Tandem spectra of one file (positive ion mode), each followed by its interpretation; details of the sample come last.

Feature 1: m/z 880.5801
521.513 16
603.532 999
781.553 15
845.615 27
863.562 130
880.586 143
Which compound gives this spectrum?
Ion C45H87NO13P+, likely [M+NH4]+ of C45H83O13P; structure open. Class: Glycerophospholipids. RT = 354 s.
Annotated peaks: m/z 603.532 C39H71O4+ | m/z 863.562 C45H84O13P+ | m/z 880.586 precursor

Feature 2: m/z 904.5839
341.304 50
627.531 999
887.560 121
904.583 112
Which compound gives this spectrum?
Ion C47H87NO13P+, likely [M+NH4]+ of C47H83O13P; structure open. RT = 356 s.
Annotated peaks: m/z 341.304 C21H41O3+ | m/z 627.531 C41H71O4+ | m/z 887.560 C47H84O13P+ | m/z 904.583 precursor

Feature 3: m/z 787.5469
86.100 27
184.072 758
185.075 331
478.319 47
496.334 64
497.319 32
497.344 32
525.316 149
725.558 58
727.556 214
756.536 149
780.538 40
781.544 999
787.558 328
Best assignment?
No annotation. RT = 356 s

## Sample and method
Source: Homo sapiens
Study design: Serum from breast cancer patients was profiled by untargeted metabolomics and lipidomics before and after 3 months of aromatase inhibitor therapy. Half of the patients stopped treatment within 6 months because of arthralgia; the other half stayed on therapy for at least 24 months without significant arthralgia. The aim is to find the effects of therapy and profile changes linked to symptoms.
Treatment: aromatase inhibitor therapy
Method: positive mode
Material: serum
Time: 3 months
Clinical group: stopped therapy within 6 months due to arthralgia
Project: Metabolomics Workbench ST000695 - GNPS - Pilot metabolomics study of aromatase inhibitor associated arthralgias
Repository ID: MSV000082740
